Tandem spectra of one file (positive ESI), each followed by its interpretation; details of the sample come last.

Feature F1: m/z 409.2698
5-25%: m/z 72.0807 [C4H10N+] 114.0912 [C6H12NO+] 118.0861 [C5H12NO2+] 142.0862 [C7H12NO2+] 160.0965 [C7H14NO3+] 234.1564
above 25% of base peak: m/z 233.1533 [C15H21O2+]
Call: Ion C22H37N2O5+, likely [M+NH4]+ of C22H33NO5; structure open. (p = 0.99). tR 619 s.
Chance of each structure for C22H33NO5 [M+NH4]+: 0.24 Purpuride, CC(=O)NC(C(=O)OC1CCC(C)(C)C2CCC3=C(COC3=O)C12C)C(C)C; 0.76 something else

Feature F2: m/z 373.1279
5-25%: m/z 75.0259 153.0539 [C8H9O3+] 203.0699 [C12H11O3+] 277.0859 [C18H13O3+ (C2H8O4 lost)] 285.1124 [C17H17O4+ (C3H4O3 lost)] 293.0800 [C18H13O4+ (C2H8O3 lost)] 307.0975 [C19H15O4+ (CH6O3 lost)]
above 25% of base peak: m/z 137.0597 [C8H9O2+] 147.0440 [C9H7O2+] 151.0387 [C8H7O3+] 167.0704 [C9H11O3+] 175.0754 [C11H11O2+] 177.0546 [C10H9O3+] 178.0630 [C10H10O3+•]
Call: Tentative composition C20H21O7+. (p = 0.81). tR 594 s.

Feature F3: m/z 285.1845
5-25%: m/z 99.0439 133.1005 [C10H13+] 135.0801 [C9H11O+] 137.0596 147.1167 [C11H15+] 151.1116 [C10H15O+] 186.2209 253.0857 267.1738 [C19H23O+ (H2O lost)] 285.1852 [precursor]
above 25% of base peak: m/z 121.0646 [C8H9O+]
Call: [M+H]+ of C19H24O2. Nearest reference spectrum Androsta-1,4-Dien-3,17-Dione, CC12C=CC(=O)C=C1CCC1C2CCC2(C)C(=O)CCC12; the fit is partial, so an isomer is as likely. Compound class: Lipids and lipid-like molecules / Steroids and steroid derivatives. tR 614 s.

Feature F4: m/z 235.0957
5-25%: m/z 107.0490 [C7H7O+] 119.0854 [C9H11+] 129.0698 [C10H9+] 133.0647 [C9H9O+] 173.0802 204.0731 217.1071 220.0726 [C12H12O4+•]
above 25% of base peak: m/z 147.0802 [C10H11O+ (C3H4O3 lost)] 157.0646 [C11H9O+ (C2H6O3 lost)] 161.0595 [C10H9O2+ (C3H6O2 lost)] 175.0750 [C11H11O2+ (C2H4O2 lost)] 203.0699 [C12H11O3+ (CH4O lost)] 235.0961 [precursor]
Call: Ion formula C13H15O4+; adduct and structure open. (p = 1.00). tR 564 s.

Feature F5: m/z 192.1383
below 5%: m/z 57.0699 [C4H9+] 73.0647 [C4H9O+]
5-25%: m/z 101.0596 105.0698 [C8H9+ (C4H9NO lost)] 133.0646 [C9H9O+ (C3H9N lost)] 135.1167 [C10H15+ (C2H3NO lost)] 161.0595
above 25% of base peak: m/z 59.0494 [C3H7O+] 119.0490 [C8H7O+ (C4H11N lost)] 192.1380 [precursor]
Call: Ion formula C12H18NO+; adduct and structure open. (p = 1.00). tR 606 s.

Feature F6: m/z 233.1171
5-25%: m/z 69.0699 [C5H9+] 111.0438 [C6H7O2+] 145.0648 [C10H9O+ (C4H8O2 lost)] 149.0233 [C8H5O3+ (C6H12 lost)] 151.0386 [C8H7O3+ (C6H10 lost)] 215.0699
above 25% of base peak: m/z 131.0490 [C9H7O+] 147.0438 [C9H7O2+ (C5H10O lost)] 155.0703 [C8H11O3+ (C6H6 lost)] 159.0436 [C10H7O2+ (C4H10O lost)] 173.0805 179.0848 [C14H11+ (3 H2O lost)] 197.0961 [C14H13O+ (2 H2O lost)] 217.1070
Call: Ion C14H17O3+, likely [M+H]+ of C14H16O3; structure open. (p = 0.93). tR 574 s.

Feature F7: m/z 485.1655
below 5%: m/z 178.0575
5-25%: m/z 71.0491 [C4H7O+] 85.0283 [C4H5O2+] 137.0595 [C8H9O2+] 145.0282 [C9H5O2+] 175.0753 [C11H11O2+] 311.1273 [C19H19O4+]
above 25% of base peak: m/z 177.0544 [C10H9O3+]
Call: Ion formula C22H29O12+; adduct and structure open. (p = 0.99). tR 565 s.

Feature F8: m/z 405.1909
5-25%: m/z 107.0490 [C7H7O+] 137.0594 [C8H9O2+] 145.1012 [C11H13+] 155.0701 [C8H11O3+] 181.0493 [C9H9O4+] 181.0856 [C10H13O3+] 183.0651 [C9H11O4+] 195.1015 [C11H15O3+] 219.1019 [C13H15O3+] 233.1171 [C14H17O3+]
above 25% of base peak: m/z 167.0701 [C9H11O3+] 173.0957 [C12H13O+] 201.0908 [C13H13O2+] 251.1281 [C14H19O4+]
Call: Neutral formula C22H28O7 ([M+H]+); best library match Fragransin B2, SMILES COc1cc(C2OC(c3cc(OC)c(O)c(OC)c3)C(C)C2C)cc(OC)c1O. (Furanoid lignans). tR 610 s.

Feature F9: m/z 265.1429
5-25%: m/z 143.0853 [C11H11+] 159.1165 [C12H15+] 173.0595 187.0753 [C12H11O2+ (C3H10O2 lost)] 187.1109 [C13H15O+ (C2H6O3 lost)] 211.1117 [C15H15O+ (3 H2O lost)]
above 25% of base peak: m/z 105.0697 [C8H9+] 159.0806 [C11H11O+] 177.0903 [C11H13O2+ (C4H8O2 lost)] 201.1263 [C14H17O+ (CH2O2 + H2O lost)] 205.1216 [C13H17O2+ (C2H4O2 lost)] 229.1221 [C15H17O2+ (2 H2O lost)] 247.0603 247.1330 [C15H19O3+ (H2O lost)]
Call: Ion formula C15H21O4+; adduct and structure open. (p = 1.00). tR 576 s.

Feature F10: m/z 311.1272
5-25%: m/z 101.0596 [C5H9O2+] 133.0268 161.0598 [C10H9O2+] 191.0853 [C15H11+] 247.0753 [C17H11O2+ (C2H8O2 lost)] 252.1090 279.0721 280.1060
above 25% of base peak: m/z 137.0595 [C8H9O2+] 187.0755 [C12H11O2+] 219.0809 [C16H11O+ (C3H8O3 lost)] 251.1067 [C17H15O2+ (C2H4O2 lost)] 279.1004 [C18H15O3+ (CH4O lost)] 311.1277 [precursor]
Call: Ion formula C19H19O4+; adduct and structure open. (p = 0.99). tR 577 s.

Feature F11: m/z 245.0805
below 5%: m/z 81.0699 [C6H9+] 129.0327 [C9H5O+]
5-25%: m/z 71.0489 [C4H7O+] 148.0473 171.0799 [C12H11O+ (C2H2O3 lost)] 227.0700 [C14H11O3+ (H2O lost)] 245.0811 [precursor]
above 25% of base peak: m/z 99.0440 [C5H7O2+] 147.0439 [C9H7O2+ (C5H6O2 lost)] 199.0754 [C13H11O2+ (CH2O2 lost)]
Call: Ion C14H13O4+, likely [M+H]+ of C14H12O4; structure open. (p = 0.73). tR 572 s.

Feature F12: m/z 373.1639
5-25%: m/z 75.0260 107.0491 [C7H7O+] 118.0498 137.0595 [C8H9O2+] 151.0386 [C8H7O3+] 151.0754 [C9H11O2+] 161.0961 [C11H13O+] 163.0753 [C10H11O2+] 164.0832 [C10H12O2+•] 177.0909 [C11H13O2+] 181.0858 [C10H13O3+] 191.0698 [C11H11O3+]
above 25% of base peak: m/z 167.0702 [C9H11O3+] 189.0905 [C12H13O2+]
Call: Ion formula C21H25O6+; adduct and structure open. (p = 0.99). tR 615 s.

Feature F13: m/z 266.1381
5-25%: m/z 168.9276 173.0593 [C11H9O2+ (C3H11NO2 lost)] 185.0957 [C13H13O+ (CH7NO3 lost)] 189.0903 [C12H13O2+ (C2H7NO2 lost)] 195.0801 [C14H11O+ (H9NO3 lost)] 207.1683 214.0941 219.2714 229.0392
above 25% of base peak: m/z 171.0801 [C12H11O+ (C2H9NO3 lost)] 210.1015 213.0905 [C14H13O2+ (2 H2O + NH3 lost)] 216.1436 231.1011 [C14H15O3+ (H2O + NH3 lost)]
Call: Ion formula C14H20NO4+; adduct and structure open. Another ion of the same compound would help confirm this. (p = 0.93). tR 613 s.

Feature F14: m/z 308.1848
below 5%: m/z 263.1838
5-25%: m/z 234.1123 [C13H16NO3+ (C4H10O lost)] 291.1779
above 25% of base peak: m/z 194.1173 [C11H16NO2+] 262.1796 [C16H24NO2+ (CH2O2 lost)] 290.1745 [C17H24NO3+ (H2O lost)] 308.1857 [precursor]
Call: Ion C17H26NO4+, likely [M+H]+ of C17H25NO4; structure open. (p = 0.84). tR 611 s.

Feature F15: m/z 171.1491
5-25%: m/z 69.0696 [C5H9+] 89.8927 109.1010 [C8H13+ (CH6N2O lost)] 130.9664 153.1457 156.8902 158.8220 164.8072 166.8752 166.8872
above 25% of base peak: m/z 72.0443 [C3H6NO+ (C6H13N lost)] 89.0708 [C3H9N2O+ (C6H10 lost)] 168.9937 171.1488 [precursor]
Call: Ion C9H19N2O+, likely [M+H]+ of C9H18N2O; structure open. (p = 0.98). tR 572 s.

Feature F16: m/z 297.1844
5-25%: m/z 81.0698 [C6H9+] 95.0853 [C7H11+] 107.0855 [C8H11+] 131.0861 [C10H11+] 149.0232 159.0805 [C11H11O+] 181.0501 195.1165 [C15H15+] 209.1310 [C16H17+ (C4H8O2 lost)] 257.0434 282.1613 [C19H22O2+•]
above 25% of base peak: m/z 145.1011 [C11H13+] 251.1783 [C19H23+ (CH2O2 lost)] 297.1841 [precursor]
Call: Ion formula C20H25O2+; adduct and structure open. (p = 1.00). tR 603 s.

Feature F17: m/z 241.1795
below 5%: m/z 105.0333 [C7H5O+]
5-25%: m/z 59.0491 [C3H7O+] 71.0491 [C4H7O+] 81.0697 [C6H9+] 107.0853 [C8H11+] 145.1008 [C11H13+ (C3H12O3 lost)] 147.1168 [C11H15+ (C3H10O3 lost)] 163.1481 [C12H19+ (C2H6O3 lost)] 195.0798 205.0654 224.0807
above 25% of base peak: m/z 99.0439 [C5H7O2+] 200.2006 223.0748
Call: Ion C14H25O3+, likely [M+H]+ of C14H24O3; structure open. (p = 0.94). tR 606 s.

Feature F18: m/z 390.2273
5-25%: m/z 72.0808 [C4H10N+] 114.0913 [C6H12NO+] 137.0596 [C8H9O2+] 149.0596 [C9H9O2+] 151.0755 [C9H11O2+] 175.0751 [C11H11O2+] 195.1165 [C15H15+] 213.1270 [C15H17O+]
above 25% of base peak: m/z 131.0854 [C10H11+] 133.0283 [C8H5O2+] 145.1009 [C11H13+] 149.0234 [C8H5O3+] 161.0597 [C10H9O2+] 231.1375 [C15H19O2+]
Call: Ion formula C22H32NO5+; adduct and structure open. Class: Naphthofurans. (p = 1.00). tR 609 s.

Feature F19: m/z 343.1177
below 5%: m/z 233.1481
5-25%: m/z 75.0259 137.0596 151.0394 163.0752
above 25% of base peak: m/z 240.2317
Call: No confident match or formula. tR 603 s.

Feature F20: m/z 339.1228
below 5%: m/z 77.8941
5-25%: m/z 69.0332 [C4H5O+] 133.0648 [C9H9O+] 151.0382 [C8H7O3+] 161.0597 [C10H9O2+] 187.0763 [C12H11O2+] 218.2271 289.1752
above 25% of base peak: m/z 137.0592 [C8H9O2+] 145.0284 [C9H5O2+] 162.0675 [C10H10O2+•] 177.0542 [C10H9O3+] 307.0961 [C19H15O4+ (CH4O lost)]
Call: Ion C20H19O5+, likely [M+H]+ of C20H18O5; structure open. (p = 0.81). tR 562 s.

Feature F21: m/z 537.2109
5-25%: m/z 149.0449 [C5H9O5+] 161.0599 [C10H9O2+] 163.0744 [C10H11O2+] 175.0754 [C11H11O2+] 187.0756 [C12H11O2+] 189.0902 [C12H13O2+] 199.0753 [C13H11O2+] 281.0511 282.0511 299.0611
above 25% of base peak: m/z 131.0490 [C9H7O+] 137.0596 [C8H9O2+] 151.0389 [C8H7O3+] 203.0699 [C12H11O3+]
Call: Ion formula C30H33O9+; adduct and structure open. (p = 0.94). tR 578 s.

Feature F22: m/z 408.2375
5-25%: m/z 72.0806 [C4H10N+] 136.0562 145.1013 [C11H13+] 147.0440 [C9H7O2+] 149.0599 [C9H9O2+] 161.0592 [C10H9O2+] 213.1268 [C15H17O+] 227.7509 227.7707 312.9553
above 25% of base peak: m/z 114.0912 [C6H12NO+] 131.0853 [C10H11+] 133.0282 [C8H5O2+] 231.1374 [C15H19O2+]
Call: [M+H]+ of C22H33NO6. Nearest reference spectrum Berkedrimane B, CC(=O)NC(C(=O)OC1CCC(C)(C)C2CC=C3C(=O)OCC3(O)C12C)C(C)C; the fit is partial, so an isomer is as likely. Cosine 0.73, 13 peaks. tR 613 s.

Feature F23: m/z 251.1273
5-25%: m/z 120.0572 [C8H8O+•] 133.0278 [C8H5O2+] 145.0646 [C10H9O+] 147.1169 [C11H15+] 173.0601 [C11H9O2+ (C3H10O2 lost)] 177.0544 [C10H9O3+ (C4H10O lost)] 187.1114 [C13H15O+ (CH2O2 + H2O lost)] 205.1582
above 25% of base peak: m/z 149.0232 [C8H5O3+] 151.0389 [C8H7O3+] 197.0958 [C14H13O+ (3 H2O lost)] 205.1221 [C13H17O2+ (CH2O2 lost)] 215.1067 [C14H15O2+ (2 H2O lost)] 233.1169 [C14H17O3+ (H2O lost)]
Call: Ion formula C14H19O4+; adduct and structure open. (p = 1.00). tR 608 s.

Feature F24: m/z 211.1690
above 25% of base peak: m/z 95.0853 [C7H11+] 107.0853 [C8H11+] 109.1010 [C8H13+] 111.0802 [C7H11O+] 119.0854 121.1009 [C9H13+ (C4H10O2 lost)] 123.0802 [C8H11O+ (C5H12O lost)] 133.1009 [C10H13+ (C3H10O2 lost)] 135.1166 [C10H15+ (C3H8O2 lost)] 137.0959 [C9H13O+ (C4H10O lost)] 149.0593 175.1478 [C13H19+ (2 H2O lost)] 193.1584 [C13H21O+ (H2O lost)] 211.1685 [precursor]
Call: Ion C13H23O2+, likely [M+H]+ of C13H22O2; structure open. (p = 0.81). tR 590 s.

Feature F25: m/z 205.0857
5-25%: m/z 117.0697 [C9H9+ (C3H4O3 lost)] 131.0490 [C9H7O+ (C3H6O2 lost)] 149.0232 163.0752 174.0630 177.0907 [C11H13O2+ (CO lost)] 187.0747 190.0620
above 25% of base peak: m/z 145.0646 [C10H9O+ (C2H4O2 lost)] 173.0595 [C11H9O2+ (CH4O lost)] 205.0857 [precursor]
Call: Level 3: related to the [M+H-H2O]+ ion of Sinapyl alcohol, COc1cc(C=CCO)cc(OC)c1O, with +C (+12.0000 Da). Ion formula C12H13O3+. The formula is firmer than the structure. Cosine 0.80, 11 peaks. tR 572 s.

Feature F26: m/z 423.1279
5-25%: m/z 137.0598 [C8H9O2+] 151.0391 [C8H7O3+] 153.0546 [C8H9O3+] 155.0702 [C8H11O3+] 165.0545 [C9H9O3+] 167.0704 [C9H11O3+] 193.0500 [C10H9O4+] 207.0644 [C11H11O4+] 209.0780 226.0836 [C11H14O5+•]
above 25% of base peak: m/z 180.0780 [C10H12O3+•] 181.0493 [C9H9O4+] 197.0442 [C9H9O5+] 208.0728 [C11H12O4+•]
Call: Ion C20H23O10+, likely [M+H]+ of C20H22O10; structure open. (p = 0.98). tR 565 s.
Chance of each structure for C20H22O10 [M+H]+: 0.47 COc1cc(C(=O)C(CO)Oc2c(OC)cc(C(=O)O)cc2OC)cc(OC)c1O; 0.53 something else

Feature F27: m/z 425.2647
5-25%: m/z 142.0861 [C7H12NO2+] 149.0594 [C9H9O2+] 160.0965 [C7H14NO3+] 175.0753 [C11H11O2+] 187.1481 [C14H19+] 195.1167 [C15H15+]
above 25% of base peak: m/z 72.0807 [C4H10N+] 114.0913 [C6H12NO+] 131.0853 [C10H11+] 133.0282 [C8H5O2+] 145.1009 [C11H13+] 161.0595 [C10H9O2+] 213.1270 [C15H17O+] 231.1375 [C15H19O2+]
Call: Formula C22H33NO6, ion [M+NH4]+. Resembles Berkedrimane B (O1CC2(O)C(=CCC3C(C)(C)CCC(OC(=O)C(NC(C)=O)C(C)C)C32C)C1=O) but not peak for peak; possibly an isomer. (Organoheterocyclic compounds / Naphthofurans). tR 610 s.

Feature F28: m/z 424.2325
5-25%: m/z 118.0864 [C5H12NO2+] 137.0596 [C8H9O2+] 142.0857 [C7H12NO2+] 151.0388 [C8H7O3+] 167.0705 [C9H11O3+] 181.0493 [C9H9O4+] 189.0910 [C12H13O2+] 191.0703 [C11H11O3+] 208.0729 [C11H12O4+•]
above 25% of base peak: m/z 72.0807 [C4H10N+] 114.0912 [C6H12NO+] 201.1276 [C14H17O+] 229.1219 [C15H17O2+] 247.1323 [C15H19O3+]
Call: Ion C22H34NO7+, likely [M+H]+ of C22H33NO7; structure open. (p = 0.92). tR 594 s.
Chance of each structure for C22H33NO7 [M+H]+: 0.12 CC(=O)NC(C(=O)OC1CCC(C)(C)C2C(O)C=C3C(=O)OCC3(O)C12C)C(C)C (in silico); 0.05 CC(=O)NC(C(=O)OC1C(O)CC(C)(C)C2CC=C3C(=O)OCC3(O)C12C)C(C)C (in silico); 0.83 something else

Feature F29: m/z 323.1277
below 5%: m/z 197.0801 [C10H13O4+] 231.0823 263.1082
5-25%: m/z 161.0590 [C10H9O2+] 178.0569 199.0750 [C13H11O2+] 291.1015 [C19H15O3+ (CH4O lost)]
above 25% of base peak: m/z 137.0593 [C8H9O2+] 145.0282 [C9H5O2+] 177.0543 [C10H9O3+]
Call: Ion formula C20H19O4+; adduct and structure open. (p = 0.99). tR 577 s.
Chance of each structure for C20H18O4 [M+H]+: 0.14 CC=CC#CC#CC=CCOC(=O)C=Cc1ccc(O)c(OC)c1; 0.07 COc1cc(C=CC(=O)CC(=O)C=Cc2ccccc2)ccc1O; 0.79 something else

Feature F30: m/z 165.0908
5-25%: m/z 81.0698 [C6H9+ (C4H4O2 lost)] 95.0857 [C7H11+ (C3H2O2 lost)] 109.1008 [C8H13+ (C2O2 lost)] 134.0676
above 25% of base peak: m/z 59.0494 [C3H7O+] 73.0647 [C4H9O+ (C6H4O lost)] 105.0697 [C8H9+ (C2H4O2 lost)] 124.9562 133.0645 [C9H9O+ (CH4O lost)] 137.0594 [C8H9O2+ (C2H4 lost)] 142.9668 165.0908 [precursor]
Call: Ion formula C10H13O2+; adduct and structure open. (p = 1.00). tR 614 s.

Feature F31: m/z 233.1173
5-25%: m/z 187.0756 [C12H11O2+ (C2H6O lost)] 187.1120 [C13H15O+ (CH2O2 lost)]
above 25% of base peak: m/z 145.0646 [C10H9O+ (C4H8O2 lost)] 151.0388 [C8H7O3+ (C6H10 lost)] 155.0704 [C8H11O3+ (C6H6 lost)] 159.0800 [C11H11O+ (C3H6O2 lost)] 173.0596 [C11H9O2+ (C3H8O lost)] 173.0817 177.0547 [C10H9O3+ (C4H8 lost)] 197.0957 [C14H13O+ (2 H2O lost)] 215.0707 215.1062 [C14H15O2+ (H2O lost)] 217.1068 233.1165 [precursor]
Call: Ion formula C14H17O3+; adduct and structure open. (p = 1.00). tR 606 s.

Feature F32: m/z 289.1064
below 5%: m/z 289.1066 [precursor]
5-25%: m/z 138.0629 165.0545 [C9H9O3+]
above 25% of base peak: m/z 133.0282 [C8H5O2+] 137.0595 [C8H9O2+] 151.0387 [C8H7O3+]
Call: Ion C16H17O5+, likely [M+H]+ of C16H16O5; structure open. Class: Stilbenes. (p = 0.98). tR 590 s.
Chance of each structure for C16H16O5 [M+H]+: 0.16 1,2-bis(4-hydroxy-3-methoxyphenyl)ethanone, COc1cc(CC(=O)c2ccc(O)c(OC)c2)ccc1O; 0.03 COc1ccc(C(=O)Cc2ccc(O)c(OC)c2)c(O)c1; 0.81 something else

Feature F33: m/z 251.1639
5-25%: m/z 145.1012 [C11H13+] 175.1115 [C12H15O+ (C3H8O2 lost)] 187.1484 [C14H19+ (CH2O2 + H2O lost)] 205.1578 [C14H21O+ (CH2O2 lost)] 215.1410
above 25% of base peak: m/z 147.1167 [C11H15+] 149.0232 151.0391 [C8H7O3+] 197.0959 205.1221 [C13H17O2+ (C2H6O lost)] 215.1065 233.1178 233.1533 [C15H21O2+ (H2O lost)] 251.1635 [precursor]
Call: Ion formula C15H23O3+; adduct and structure open. (p = 1.00). tR 611 s.

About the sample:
Organisms in the study include: Aspergillaceae sp., Meruliaceae sp.
Instrument: Q Exactive Plus
This injection: material: unwetted wood shavings; extract: 50/50 methanol/water
Project: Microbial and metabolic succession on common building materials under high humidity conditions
